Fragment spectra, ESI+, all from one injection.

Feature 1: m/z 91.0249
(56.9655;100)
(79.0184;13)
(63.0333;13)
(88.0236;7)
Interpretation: Unknown. RT 1.2 min.

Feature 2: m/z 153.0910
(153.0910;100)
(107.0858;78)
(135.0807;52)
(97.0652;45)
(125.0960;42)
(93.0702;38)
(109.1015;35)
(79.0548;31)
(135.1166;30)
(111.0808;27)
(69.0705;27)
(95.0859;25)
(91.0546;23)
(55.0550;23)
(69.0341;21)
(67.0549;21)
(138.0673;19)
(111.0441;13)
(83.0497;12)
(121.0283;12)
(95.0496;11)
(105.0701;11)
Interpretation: Composition C9H13O2+; not identified further. (p = 1.00). RT 0.1 min.
Assigned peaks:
153.0910 precursor
138.0673 C8H10O2+•
135.0807 C9H11O+
125.0960 C8H13O+
111.0808 C7H11O+
111.0441 C6H7O2+
109.1015 C8H13+
107.0858 C8H11+
105.0701 C8H9+
97.0652 C6H9O+
95.0859 C7H11+
95.0496 C6H7O+
93.0702 C7H9+
91.0546 C7H7+
83.0497 C5H7O+
79.0548 C6H7+
69.0705 C5H9+
69.0341 C4H5O+
67.0549 C5H7+
55.0550 C4H7+

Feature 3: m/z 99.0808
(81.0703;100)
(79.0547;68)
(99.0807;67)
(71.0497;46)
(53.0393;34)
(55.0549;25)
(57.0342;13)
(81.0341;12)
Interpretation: C6H11O+; most likely C6H10O as [M+H]+. No structure assigned. (p = 0.97). RT 0.2 min.
Ranked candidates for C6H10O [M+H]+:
hexenal, CCCC=CC=O 32%
Cyclohexanone, O=C1CCCCC1 13%
4-hexen-3-one, CC=CC(=O)CC 4%
other 51%
Assigned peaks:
99.0807 precursor
81.0703 C6H9+
71.0497 C4H7O+
57.0342 C3H5O+
55.0549 C4H7+
53.0393 C4H5+

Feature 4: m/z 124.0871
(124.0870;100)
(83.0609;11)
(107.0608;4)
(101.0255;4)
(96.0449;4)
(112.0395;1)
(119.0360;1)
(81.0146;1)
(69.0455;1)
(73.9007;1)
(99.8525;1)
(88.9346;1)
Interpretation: Composition C6H10N3+; not identified further. Likely class: Diazines. (p = 1.00). RT 3.4 min.
Assigned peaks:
124.0870 precursor
107.0608 C6H7N2+
83.0609 C4H7N2+
69.0455 C3H5N2+

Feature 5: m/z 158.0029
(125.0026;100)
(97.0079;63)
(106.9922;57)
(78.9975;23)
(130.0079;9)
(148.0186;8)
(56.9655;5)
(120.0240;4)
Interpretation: Unknown. RT 3.3 min.

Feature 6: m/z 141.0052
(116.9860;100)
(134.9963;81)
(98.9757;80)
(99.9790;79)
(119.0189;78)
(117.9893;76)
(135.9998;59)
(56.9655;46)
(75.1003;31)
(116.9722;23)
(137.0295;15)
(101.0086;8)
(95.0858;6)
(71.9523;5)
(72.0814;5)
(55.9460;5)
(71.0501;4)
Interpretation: Unknown. RT 0.7 min.

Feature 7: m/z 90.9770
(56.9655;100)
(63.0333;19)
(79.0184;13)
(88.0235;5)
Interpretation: No annotation. RT 1.1 min.

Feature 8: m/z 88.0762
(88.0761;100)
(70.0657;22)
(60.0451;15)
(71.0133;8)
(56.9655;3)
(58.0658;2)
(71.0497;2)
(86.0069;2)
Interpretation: C4H10NO+; most likely C4H9NO as [M+H]+. No structure assigned. (p = 0.91). RT 0.4 min.
Ranked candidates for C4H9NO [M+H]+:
N-ethylacetamide, CCNC(C)=O 43%
3-methylazetidin-2-ol, CC1CNC1O 6%
1-methylazetidin-2-ol, CN1CCC1O 6%
2-methylazetidin-2-ol, CC1(O)CCN1 4%
other 41%
Assigned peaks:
88.0761 precursor
71.0497 C4H7O+
70.0657 C4H8N+
60.0451 C2H6NO+
58.0658 C3H8N+

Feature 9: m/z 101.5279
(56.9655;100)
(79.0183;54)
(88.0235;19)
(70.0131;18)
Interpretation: Unassigned. RT 0.4 min.

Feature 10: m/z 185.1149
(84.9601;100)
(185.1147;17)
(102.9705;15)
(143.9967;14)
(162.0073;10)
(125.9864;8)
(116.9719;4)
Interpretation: Not annotated. RT 3.2 min.

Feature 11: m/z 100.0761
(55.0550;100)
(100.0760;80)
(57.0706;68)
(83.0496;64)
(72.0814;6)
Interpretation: Composition C5H10NO+; not identified further. (p = 1.00). RT 3.3 min.
Assigned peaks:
100.0760 precursor
83.0496 C5H7O+
72.0814 C4H10N+
57.0706 C4H9+
55.0550 C4H7+

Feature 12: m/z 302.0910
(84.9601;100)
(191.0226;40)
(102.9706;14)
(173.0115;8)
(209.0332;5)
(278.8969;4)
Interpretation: Not annotated. RT 0.7 min.

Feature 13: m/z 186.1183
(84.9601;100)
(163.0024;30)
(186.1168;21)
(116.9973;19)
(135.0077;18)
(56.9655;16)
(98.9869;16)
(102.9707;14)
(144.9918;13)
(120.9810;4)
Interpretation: No annotation. RT 3.0 min.

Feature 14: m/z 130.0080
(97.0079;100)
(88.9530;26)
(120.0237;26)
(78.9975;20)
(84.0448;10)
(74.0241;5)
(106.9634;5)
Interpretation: No annotation. RT 2.4 min.

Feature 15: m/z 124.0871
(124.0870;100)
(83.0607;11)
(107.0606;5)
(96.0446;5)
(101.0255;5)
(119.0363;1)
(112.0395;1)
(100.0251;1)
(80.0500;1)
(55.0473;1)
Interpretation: Composition C6H10N3+; not identified further. (p = 1.00). RT 2.8 min.
Assigned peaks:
124.0870 precursor
107.0606 C6H7N2+
83.0607 C4H7N2+
80.0500 C5H6N+

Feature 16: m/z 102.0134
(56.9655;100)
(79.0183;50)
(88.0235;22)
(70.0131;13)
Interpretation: Unassigned. RT 2.2 min.

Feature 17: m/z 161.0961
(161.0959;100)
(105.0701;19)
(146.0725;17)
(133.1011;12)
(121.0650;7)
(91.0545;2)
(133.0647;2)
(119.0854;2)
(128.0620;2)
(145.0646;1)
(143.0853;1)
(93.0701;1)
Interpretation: Composition C11H13O+; not identified further. (p = 1.00). RT 0.2 min.
Assigned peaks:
161.0959 precursor
146.0725 C10H10O+•
145.0646 C10H9O+
143.0853 C11H11+
133.1011 C10H13+
133.0647 C9H9O+
128.0620 C10H8+•
121.0650 C8H9O+
119.0854 C9H11+
105.0701 C8H9+
93.0701 C7H9+
91.0545 C7H7+

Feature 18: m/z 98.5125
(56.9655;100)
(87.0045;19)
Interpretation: No confident match or formula. RT 1.6 min.

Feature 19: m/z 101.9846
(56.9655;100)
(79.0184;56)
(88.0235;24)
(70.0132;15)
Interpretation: Unknown. RT 2.2 min.

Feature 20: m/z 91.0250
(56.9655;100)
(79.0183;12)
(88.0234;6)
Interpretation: Unknown. RT 1.5 min.

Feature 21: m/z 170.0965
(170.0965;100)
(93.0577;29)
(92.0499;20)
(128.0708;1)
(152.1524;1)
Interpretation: Composition C12H12N+; not identified further. Likely class: Benzene and substituted derivatives. (p = 1.00). RT 0.1 min.
Assigned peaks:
170.0965 precursor
93.0577 C6H7N+•
92.0499 C6H6N+

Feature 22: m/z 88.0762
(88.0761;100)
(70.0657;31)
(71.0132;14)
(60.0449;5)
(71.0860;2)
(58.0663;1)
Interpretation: C4H10NO+; most likely C4H9NO as [M+H]+. No structure assigned. (p = 0.97). RT 3.1 min.
Ranked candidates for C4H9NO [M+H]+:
2-(1-Aziridinyl)ethanol, OCCN1CC1 32%
pyrrolidin-3-ol, OC1CCNC1 6%
3-aminobutan-2-one, CC(=O)C(C)N 5%
other 57%
Assigned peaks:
88.0761 precursor
70.0657 C4H8N+
60.0449 C2H6NO+

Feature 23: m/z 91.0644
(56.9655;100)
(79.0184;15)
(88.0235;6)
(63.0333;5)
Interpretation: No annotation. RT 1.5 min.

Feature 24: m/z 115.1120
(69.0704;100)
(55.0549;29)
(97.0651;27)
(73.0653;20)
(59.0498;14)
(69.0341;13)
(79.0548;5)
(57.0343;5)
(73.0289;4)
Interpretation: C7H15O+; most likely C7H14O as [M+H]+. No structure assigned. (p = 0.94). RT 0.2 min.
Assigned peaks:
73.0653 C4H9O+
69.0704 C5H9+
59.0498 C3H7O+
57.0343 C3H5O+
55.0549 C4H7+

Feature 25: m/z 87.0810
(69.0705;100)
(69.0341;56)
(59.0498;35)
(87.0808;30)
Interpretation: C5H11O+; most likely C5H10O as [M+H]+. No structure assigned. (p = 0.94). RT 0.1 min.
Ranked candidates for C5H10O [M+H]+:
2-methyl-3-buten-2-ol, C=CC(C)(C)O 36%
Cyclopentanol, OC1CCCC1 8%
2-Pentanone, CCCC(C)=O 3%
Isovaleraldehyde, CC(C)CC=O 3%
2-methylbutanal, CCC(C)C=O 3%
other 47%
Assigned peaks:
87.0808 precursor
69.0705 C5H9+
59.0498 C3H7O+

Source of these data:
MS platform: Q Exactive Plus
Study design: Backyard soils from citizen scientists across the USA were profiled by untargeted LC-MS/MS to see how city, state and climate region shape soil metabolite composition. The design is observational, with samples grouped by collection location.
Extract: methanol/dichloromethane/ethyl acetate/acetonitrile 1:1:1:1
State: OK
Setting: city: Oklahoma City
Method: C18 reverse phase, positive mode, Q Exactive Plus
Material: backyard soil
Study: Universtiy of Oklahoma USA soils 2019
Keywords: soil, citizen science
Accession: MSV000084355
